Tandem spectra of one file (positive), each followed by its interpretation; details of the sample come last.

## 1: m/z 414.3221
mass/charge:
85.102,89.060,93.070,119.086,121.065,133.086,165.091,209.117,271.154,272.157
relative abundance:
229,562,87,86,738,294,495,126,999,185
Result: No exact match. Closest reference: MG 18:3 ([M+NH4]+ 370.2952), shifted by +44.0262 (+C2H4O). Likely C23H40O5, observed as [M+NH4]+. The scaffold is a hypothesis. Elutes at 6.8 min.
Peaks:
  85.102 C6H13+
  93.070 C7H9+
  121.065 C8H9O+
  165.091 C10H13O2+
  209.117 C12H17O3+
  271.154 C14H23O5+ loss of C9H21N

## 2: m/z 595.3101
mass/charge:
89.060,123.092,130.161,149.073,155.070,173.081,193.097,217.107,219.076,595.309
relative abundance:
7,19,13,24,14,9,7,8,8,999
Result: C26H52KO12+; most likely C26H52O12 as [M+K]+. No structure assigned. Likely class: Organooxygen compounds. This ion alone may not settle the call. Estimated probability 0.91. Elutes at 3.9 min.
Peaks:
  89.060 C4H9O2+
  149.073 C8H14K+
  217.107 C10H17O5+
  595.309 C26H52KO12+ precursor

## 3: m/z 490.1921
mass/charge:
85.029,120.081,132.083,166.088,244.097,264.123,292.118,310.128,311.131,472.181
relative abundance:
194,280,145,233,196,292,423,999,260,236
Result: C21H32NO12+; most likely C21H31NO12 as [M+H]+. No structure assigned. Likely class: Carboxylic acids and derivatives. Estimated probability 0.97. Elutes at 0.6 min.
Ranked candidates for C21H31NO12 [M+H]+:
  O=C(O)C(Cc1ccccc1)NCC1(O)OCC(O)C(OC2OC(CO)C(O)C(O)C2O)C1O (0.24)
  O=C(O)C(Cc1ccccc1)NCC1(O)OC(CO)C(OC2OC(CO)C(O)C(O)C2O)C1O (in silico) (0.06)
  other (0.70)
Peaks:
  85.029 C4H5O2+
  120.081 C8H10N+
  244.097 C14H14NO3+
  264.123 C14H18NO4+
  292.118 C15H18NO5+ loss of C6H14O7
  310.128 C15H20NO6+ loss of C6H12O6
  472.181 C21H30NO11+ loss of H2O

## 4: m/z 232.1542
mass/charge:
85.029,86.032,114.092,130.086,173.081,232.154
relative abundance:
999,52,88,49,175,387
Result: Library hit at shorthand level: CAR 4:0 | C11H21NO4 | [M+H]+. (acylcarnitine). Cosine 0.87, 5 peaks. Elutes at 0.7 min.
Peaks:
  85.029 C4H5O2+ loss of C7H17NO2
  232.154 C11H22NO4+ precursor

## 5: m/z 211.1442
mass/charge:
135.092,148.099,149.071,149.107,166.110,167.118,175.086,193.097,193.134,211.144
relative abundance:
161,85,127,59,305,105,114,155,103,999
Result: C11H19N2O2+; most likely C11H18N2O2 as [M+H]+. No structure assigned. Estimated probability 0.98. Elutes at 0.6 min.
Ranked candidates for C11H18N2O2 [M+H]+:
  2-[3-(2-hydroxyethylamino)-2-methylanilino]ethanol, Cc1c(NCCO)cccc1NCCO (0.18)
  2-[4-amino-N-(2-hydroxyethyl)-3-methylanilino]ethanol, Cc1cc(N(CCO)CCO)ccc1N (0.12)
  other (0.70)
Peaks:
  135.092 C8H11N2+ loss of C3H8O2
  148.099 C9H12N2+•
  149.071 C8H9N2O+ loss of C3H10O
  149.107 C9H13N2+ loss of C2H6O2
  166.110 C9H14N2O+•
  167.118 C9H15N2O+ loss of C2H4O
  193.134 C11H17N2O+ loss of H2O
  211.144 C11H19N2O2+ precursor

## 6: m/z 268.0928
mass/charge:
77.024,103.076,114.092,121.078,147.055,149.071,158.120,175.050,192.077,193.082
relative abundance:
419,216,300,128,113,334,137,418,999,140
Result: C11H14N3O5+; most likely C11H13N3O5 as [M+H]+. No structure assigned. Likely class: Benzene and substituted derivatives. Estimated probability 0.97. Elutes at 1.9 min.
Peaks:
  77.024 C2H5O3+ loss of C9H9N3O2
  103.076 C5H11O2+ loss of C6H3N3O3
  147.055 C8H7N2O+ loss of C3H7NO4
  149.071 C8H9N2O+ loss of C3H5NO4
  175.050 C9H7N2O2+ loss of C2H7NO3
  192.077 C9H10N3O2+ loss of C2H4O3

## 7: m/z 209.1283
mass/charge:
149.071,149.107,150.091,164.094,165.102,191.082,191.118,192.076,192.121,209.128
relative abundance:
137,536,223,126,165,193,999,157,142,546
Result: Best ion formula, uncertain: C11H17N2O2+. Estimated probability 0.59. Elutes at 1.2 min.
Peaks:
  149.071 C8H9N2O+ loss of C3H8O
  149.107 C9H13N2+ loss of C2H4O2
  150.091 C9H12NO+ loss of C2H5NO
  164.094 C9H12N2O+•
  165.102 C9H13N2O+ loss of C2H4O
  191.118 C11H15N2O+ loss of H2O
  209.128 C11H17N2O2+ precursor

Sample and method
Sample origin: Homo sapiens
Instrument: Q Exactive
Study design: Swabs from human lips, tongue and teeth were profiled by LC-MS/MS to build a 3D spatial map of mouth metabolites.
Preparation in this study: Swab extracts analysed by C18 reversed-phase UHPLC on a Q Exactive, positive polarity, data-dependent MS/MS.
Material: mouth swab
Method: C18 RP-UHPLC, Q Exactive, positive mode
Project: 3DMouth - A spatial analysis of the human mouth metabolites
